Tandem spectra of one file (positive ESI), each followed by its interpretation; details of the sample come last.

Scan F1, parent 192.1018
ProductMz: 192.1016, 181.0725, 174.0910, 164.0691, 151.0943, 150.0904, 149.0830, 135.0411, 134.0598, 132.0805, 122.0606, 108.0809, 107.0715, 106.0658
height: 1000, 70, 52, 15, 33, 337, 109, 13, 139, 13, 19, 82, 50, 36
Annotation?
Ion formula C11H14NO2+; adduct and structure open. Class: Pyridines and derivatives. Confidence 1.00. Retention time: 138 s.
Peak assignments: m/z 192.1016 precursor; m/z 174.0910 C11H12NO+ (H2O lost); m/z 150.0904 C9H12NO+ (C2H2O lost); m/z 149.0830 C9H11NO+•; m/z 134.0598 C8H8NO+ (C3H6O lost); m/z 122.0606 C7H8NO+ (C4H6O lost); m/z 108.0809 C7H10N+ (C4H4O2 lost); m/z 106.0658 C7H8N+ (C4H6O2 lost)

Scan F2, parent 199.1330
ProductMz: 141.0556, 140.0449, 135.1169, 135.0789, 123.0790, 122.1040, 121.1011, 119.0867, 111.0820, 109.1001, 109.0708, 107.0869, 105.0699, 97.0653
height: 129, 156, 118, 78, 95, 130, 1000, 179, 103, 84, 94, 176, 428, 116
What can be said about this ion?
Ion formula C11H19O3+; adduct and structure open. Confidence 0.97. Retention time: 153 s.
Peak assignments: m/z 135.1169 C10H15+ (CH2O2 + H2O lost); m/z 121.1011 C9H13+ (C2H6O3 lost); m/z 109.1001 C8H13+ (C3H6O3 lost); m/z 105.0699 C8H9+ (C3H10O3 lost); m/z 97.0653 C6H9O+

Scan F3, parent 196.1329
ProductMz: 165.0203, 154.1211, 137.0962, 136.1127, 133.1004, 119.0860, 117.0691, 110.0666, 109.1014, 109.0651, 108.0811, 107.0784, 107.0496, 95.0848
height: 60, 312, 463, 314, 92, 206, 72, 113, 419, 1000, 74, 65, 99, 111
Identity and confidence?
Ion formula C11H18NO2+; adduct and structure open. Confidence 1.00. Retention time: 179 s.
Peak assignments: m/z 137.0962 C9H13O+ (C2H5NO lost); m/z 136.1127 C9H14N+ (C2H4O2 lost); m/z 133.1004 C10H13+ (CH5NO2 lost); m/z 119.0860 C9H11+ (C2H7NO2 lost); m/z 117.0691 C9H9+ (C2H9NO2 lost); m/z 109.1014 C8H13+ (C3H5NO2 lost); m/z 109.0651 C7H9O+ (C4H9NO lost); m/z 108.0811 C7H10N+ (C4H8O2 lost); m/z 107.0496 C7H7O+ (C4H11NO lost); m/z 95.0848 C7H11+

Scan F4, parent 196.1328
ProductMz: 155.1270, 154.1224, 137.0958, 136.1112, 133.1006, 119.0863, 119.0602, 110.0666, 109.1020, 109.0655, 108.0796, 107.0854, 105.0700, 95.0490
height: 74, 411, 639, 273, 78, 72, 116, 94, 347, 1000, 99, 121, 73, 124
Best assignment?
Ion formula C11H18NO2+; adduct and structure open. Confidence 1.00. Retention time: 181 s.
Peak assignments: m/z 154.1224 C9H16NO+ (C2H2O lost); m/z 137.0958 C9H13O+ (C2H5NO lost); m/z 136.1112 C9H14N+ (C2H4O2 lost); m/z 133.1006 C10H13+ (CH5NO2 lost); m/z 119.0863 C9H11+ (C2H7NO2 lost); m/z 109.1020 C8H13+ (C3H5NO2 lost); m/z 109.0655 C7H9O+ (C4H9NO lost); m/z 107.0854 C8H11+ (C3H7NO2 lost); m/z 105.0700 C8H9+ (C3H9NO2 lost); m/z 95.0490 C6H7O+

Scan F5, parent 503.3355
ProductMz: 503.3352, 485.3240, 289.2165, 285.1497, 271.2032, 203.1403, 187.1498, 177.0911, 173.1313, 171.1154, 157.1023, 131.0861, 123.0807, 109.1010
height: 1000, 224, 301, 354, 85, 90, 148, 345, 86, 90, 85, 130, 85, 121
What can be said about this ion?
Ion formula C30H47O6+; adduct and structure open. Confidence 0.95. Retention time: 228 s.
Peak assignments: m/z 503.3352 precursor; m/z 485.3240 C30H45O5+ (H2O lost); m/z 289.2165 C19H29O2+; m/z 285.1497 C18H21O3+; m/z 177.0911 C11H13O2+; m/z 131.0861 C10H11+; m/z 123.0807 C8H11O+; m/z 109.1010 C8H13+

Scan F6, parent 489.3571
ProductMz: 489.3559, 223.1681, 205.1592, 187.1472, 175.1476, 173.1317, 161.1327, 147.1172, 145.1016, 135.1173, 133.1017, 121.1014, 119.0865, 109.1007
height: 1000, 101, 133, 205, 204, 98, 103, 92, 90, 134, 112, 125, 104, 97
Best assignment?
Ion formula C30H49O5+; adduct and structure open. Confidence 0.99. Retention time: 246 s.
Peak assignments: m/z 489.3559 precursor; m/z 223.1681 C14H23O2+; m/z 205.1592 C14H21O+; m/z 187.1472 C14H19+; m/z 175.1476 C13H19+; m/z 173.1317 C13H17+; m/z 161.1327 C12H17+; m/z 147.1172 C11H15+; m/z 145.1016 C11H13+; m/z 135.1173 C10H15+; m/z 133.1017 C10H13+; m/z 121.1014 C9H13+; m/z 109.1007 C8H13+

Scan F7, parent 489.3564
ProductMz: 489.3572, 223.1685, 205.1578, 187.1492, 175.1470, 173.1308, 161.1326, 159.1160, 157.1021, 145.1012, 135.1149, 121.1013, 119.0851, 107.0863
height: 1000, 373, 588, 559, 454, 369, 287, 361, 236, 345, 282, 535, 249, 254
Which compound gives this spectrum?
Ion formula C30H49O5+; adduct and structure open. Class: Prenol lipids. Confidence 1.00. Retention time: 252 s.
Peak assignments: m/z 489.3572 precursor; m/z 223.1685 C14H23O2+; m/z 205.1578 C14H21O+; m/z 161.1326 C12H17+; m/z 159.1160 C12H15+; m/z 145.1012 C11H13+; m/z 121.1013 C9H13+; m/z 119.0851 C9H11+; m/z 107.0863 C8H11+

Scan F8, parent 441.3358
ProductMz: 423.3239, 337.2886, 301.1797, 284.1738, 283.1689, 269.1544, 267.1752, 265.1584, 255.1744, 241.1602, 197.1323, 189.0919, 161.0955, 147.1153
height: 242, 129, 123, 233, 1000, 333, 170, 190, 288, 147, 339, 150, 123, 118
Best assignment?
Best ion formula, uncertain: C29H45O3+. Confidence 0.81. Retention time: 282 s.
Peak assignments: m/z 423.3239 C29H43O2+ (H2O lost); m/z 337.2886 C25H37+; m/z 301.1797 C19H25O3+; m/z 283.1689 C19H23O2+; m/z 269.1544 C18H21O2+; m/z 267.1752 C19H23O+; m/z 255.1744 C18H23O+; m/z 197.1323 C15H17+; m/z 161.0955 C11H13O+

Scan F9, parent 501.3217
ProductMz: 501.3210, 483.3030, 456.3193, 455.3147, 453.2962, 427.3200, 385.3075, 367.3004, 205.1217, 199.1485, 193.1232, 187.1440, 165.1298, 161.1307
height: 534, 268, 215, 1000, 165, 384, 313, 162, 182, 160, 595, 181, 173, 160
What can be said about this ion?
Ion formula C30H45O6+; adduct and structure open. Confidence 0.97. Retention time: 325 s.
Peak assignments: m/z 501.3210 precursor; m/z 455.3147 C29H43O4+ (CH2O2 lost); m/z 427.3200 C28H43O3+ (C2H2O3 lost); m/z 367.3004 C26H39O+; m/z 205.1217 C13H17O2+; m/z 199.1485 C15H19+; m/z 193.1232 C12H17O2+

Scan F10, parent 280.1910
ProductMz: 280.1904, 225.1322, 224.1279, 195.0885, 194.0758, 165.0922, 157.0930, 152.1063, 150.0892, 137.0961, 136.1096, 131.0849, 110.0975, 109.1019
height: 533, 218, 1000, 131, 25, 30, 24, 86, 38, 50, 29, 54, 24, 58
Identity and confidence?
C16H26NO3+; most likely C16H25NO3 as [M+H]+. No structure assigned. Confidence 0.95. Retention time: 360 s.
Peak assignments: m/z 280.1904 precursor; m/z 224.1279 C12H18NO3+ (C4H8 lost); m/z 195.0885 C10H13NO3+•; m/z 152.1063 C9H14NO+; m/z 137.0961 C9H13O+; m/z 131.0849 C10H11+; m/z 109.1019 C8H13+

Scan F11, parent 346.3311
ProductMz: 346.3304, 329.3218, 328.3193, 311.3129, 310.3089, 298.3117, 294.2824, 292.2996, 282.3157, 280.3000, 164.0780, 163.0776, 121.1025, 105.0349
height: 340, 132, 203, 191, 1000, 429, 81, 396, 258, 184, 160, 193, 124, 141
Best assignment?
C20H44NO3+; most likely C20H43NO3 as [M+H]+. No structure assigned. Confidence 0.91. Retention time: 366 s.
Peak assignments: m/z 346.3304 precursor; m/z 328.3193 C20H42NO2+ (H2O lost); m/z 310.3089 C20H40NO+ (2 H2O lost); m/z 298.3117 C19H40NO+ (CH4O2 lost); m/z 292.2996 C20H38N+ (3 H2O lost); m/z 282.3157 C19H40N+ (CH2O2 + H2O lost); m/z 280.3000 C19H38N+ (CH6O3 lost)

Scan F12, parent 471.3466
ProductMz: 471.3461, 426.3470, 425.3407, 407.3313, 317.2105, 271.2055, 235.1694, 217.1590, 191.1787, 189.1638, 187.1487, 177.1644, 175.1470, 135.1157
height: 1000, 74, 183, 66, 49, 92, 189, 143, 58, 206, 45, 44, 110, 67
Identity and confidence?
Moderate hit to enoxolone, CC1(C(=O)O)CCC2(C)CCC3(C)C(=CC(=O)C4C5(C)CCC(O)C(C)(C)C5CCC43C)C2C1; C30H46O4 as [M+H]+. The formula is firmer than the structure. Could also be CC1(C(=O)O)CCC2(C)CCC3(C)C(=C2C1)CC(=O)C1C2(C)CCC(O)C(C)(C)C2CCC13C. Compound class: Lipids and lipid-like molecules / Prenol lipids. Retention time: 368 s.
Peak assignments: m/z 471.3461 precursor; m/z 425.3407 C29H45O2+ (CH2O2 lost); m/z 407.3313 C29H43O+ (CH2O2 + H2O lost); m/z 317.2105 C20H29O3+; m/z 271.2055 C19H27O+; m/z 235.1694 C15H23O2+; m/z 217.1590 C15H21O+; m/z 191.1787 C14H23+; m/z 189.1638 C14H21+; m/z 177.1644 C13H21+; m/z 175.1470 C13H19+; m/z 135.1157 C10H15+

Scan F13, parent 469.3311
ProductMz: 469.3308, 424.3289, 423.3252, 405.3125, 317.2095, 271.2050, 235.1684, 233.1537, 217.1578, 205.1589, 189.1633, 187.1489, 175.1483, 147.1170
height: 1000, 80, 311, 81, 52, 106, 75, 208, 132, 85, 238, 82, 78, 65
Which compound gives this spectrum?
Ion formula C30H45O4+; adduct and structure open. Class: Prenol lipids. Confidence 1.00. Retention time: 388 s.
Peak assignments: m/z 469.3308 precursor; m/z 423.3252 C29H43O2+ (CH2O2 lost); m/z 317.2095 C20H29O3+; m/z 271.2050 C19H27O+; m/z 235.1684 C15H23O2+; m/z 233.1537 C15H21O2+; m/z 217.1578 C15H21O+; m/z 205.1589 C14H21O+; m/z 189.1633 C14H21+; m/z 187.1489 C14H19+; m/z 175.1483 C13H19+; m/z 147.1170 C11H15+

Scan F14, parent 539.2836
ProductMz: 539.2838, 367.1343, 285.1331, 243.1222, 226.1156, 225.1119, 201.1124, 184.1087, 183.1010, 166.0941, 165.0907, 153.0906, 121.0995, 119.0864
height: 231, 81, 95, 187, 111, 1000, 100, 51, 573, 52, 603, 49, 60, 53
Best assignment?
C26H44NaO10+; most likely C26H44O10 as [M+Na]+. No structure assigned. Class: Carboxylic acids and derivatives. Confidence 0.96. Retention time: 392 s.
Peak assignments: m/z 539.2838 precursor; m/z 367.1343 C16H24NaO8+; m/z 285.1331 C14H21O6+; m/z 243.1222 C12H19O5+; m/z 225.1119 C12H17O4+; m/z 201.1124 C10H17O4+; m/z 183.1010 C10H15O3+; m/z 165.0907 C10H13O2+; m/z 153.0906 C9H13O2+

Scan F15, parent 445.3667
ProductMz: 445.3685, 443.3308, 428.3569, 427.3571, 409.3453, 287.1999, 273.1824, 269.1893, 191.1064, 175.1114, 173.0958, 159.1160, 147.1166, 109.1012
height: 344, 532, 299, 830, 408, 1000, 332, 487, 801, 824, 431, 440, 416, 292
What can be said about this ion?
Ion formula C29H49O3+; adduct and structure open. Class: Steroids and steroid derivatives. Confidence 1.00. Retention time: 397 s.
Peak assignments: m/z 445.3685 precursor; m/z 427.3571 C29H47O2+ (H2O lost); m/z 409.3453 C29H45O+ (2 H2O lost); m/z 287.1999 C19H27O2+; m/z 191.1064 C12H15O2+; m/z 175.1114 C12H15O+; m/z 173.0958 C12H13O+; m/z 159.1160 C12H15+; m/z 147.1166 C11H15+; m/z 109.1012 C8H13+

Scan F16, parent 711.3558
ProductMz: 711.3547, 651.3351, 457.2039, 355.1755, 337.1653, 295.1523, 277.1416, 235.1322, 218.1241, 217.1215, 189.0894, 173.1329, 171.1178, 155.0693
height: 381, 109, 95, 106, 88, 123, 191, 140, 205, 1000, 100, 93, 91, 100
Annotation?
Formula C39H44F2N8O3 ([M+H]+), rings plus double bonds: 21. No structure assigned. Retention time: 402 s.
Peak assignments: m/z 711.3547 precursor; m/z 651.3351 C37H41F2N8O+ (C2H4O2 lost); m/z 355.1755 C19H23N4O3+; m/z 295.1523 C12H19N6O3+; m/z 171.1178 C10H16FO+

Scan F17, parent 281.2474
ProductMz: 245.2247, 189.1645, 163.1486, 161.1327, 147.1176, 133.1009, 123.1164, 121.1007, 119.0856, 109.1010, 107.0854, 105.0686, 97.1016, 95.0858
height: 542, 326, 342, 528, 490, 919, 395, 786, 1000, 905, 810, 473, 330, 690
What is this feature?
Ion formula C18H33O2+; adduct and structure open. Confidence 1.00. Retention time: 444 s.
Peak assignments: m/z 163.1486 C12H19+; m/z 147.1176 C11H15+; m/z 133.1009 C10H13+; m/z 123.1164 C9H15+; m/z 121.1007 C9H13+; m/z 119.0856 C9H11+; m/z 109.1010 C8H13+; m/z 107.0854 C8H11+; m/z 97.1016 C7H13+; m/z 95.0858 C7H11+

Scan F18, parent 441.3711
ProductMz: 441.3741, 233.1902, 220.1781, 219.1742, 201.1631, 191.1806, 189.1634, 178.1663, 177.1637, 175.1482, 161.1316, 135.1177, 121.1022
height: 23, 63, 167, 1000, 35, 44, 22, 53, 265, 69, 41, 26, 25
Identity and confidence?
Ion formula C30H49O2+; adduct and structure open. Confidence 0.99. Retention time: 465 s.
Peak assignments: m/z 441.3741 precursor; m/z 233.1902 C16H25O+; m/z 219.1742 C15H23O+; m/z 177.1637 C13H21+; m/z 175.1482 C13H19+; m/z 161.1316 C12H17+

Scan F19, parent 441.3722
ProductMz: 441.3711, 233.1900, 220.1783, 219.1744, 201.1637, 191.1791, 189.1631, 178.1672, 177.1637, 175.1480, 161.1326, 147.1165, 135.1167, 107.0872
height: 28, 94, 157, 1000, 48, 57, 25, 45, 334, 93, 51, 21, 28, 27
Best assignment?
C30H49O2+; most likely C30H48O2 as [M+H]+. No structure assigned. Confidence 0.99. Retention time: 465 s.
Peak assignments: m/z 441.3711 precursor; m/z 233.1900 C16H25O+; m/z 219.1744 C15H23O+; m/z 201.1637 C15H21+; m/z 191.1791 C14H23+; m/z 177.1637 C13H21+; m/z 175.1480 C13H19+; m/z 161.1326 C12H17+

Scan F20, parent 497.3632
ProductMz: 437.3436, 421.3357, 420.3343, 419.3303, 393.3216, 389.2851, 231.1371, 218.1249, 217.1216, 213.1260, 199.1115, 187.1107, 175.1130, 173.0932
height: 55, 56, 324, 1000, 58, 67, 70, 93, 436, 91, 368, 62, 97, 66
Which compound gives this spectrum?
Ion formula C32H49O4+; adduct and structure open. Confidence 1.00. Retention time: 466 s.
Peak assignments: m/z 419.3303 C30H43O+ (C2H6O3 lost); m/z 231.1371 C15H19O2+; m/z 217.1216 C14H17O2+; m/z 199.1115 C14H15O+; m/z 187.1107 C13H15O+

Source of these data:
Organism or sample type: Atta texana
Mass spectrometer: maXis
Study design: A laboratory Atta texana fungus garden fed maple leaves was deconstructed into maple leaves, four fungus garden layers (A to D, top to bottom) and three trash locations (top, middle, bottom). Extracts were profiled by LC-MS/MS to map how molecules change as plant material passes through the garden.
Sample metadata: setting: fungus garden layer D; extract: dichloromethane-methanol (2:1); material: fungus garden; method: C18 reversed phase LC, maXis Q-TOF, ESI positive
Data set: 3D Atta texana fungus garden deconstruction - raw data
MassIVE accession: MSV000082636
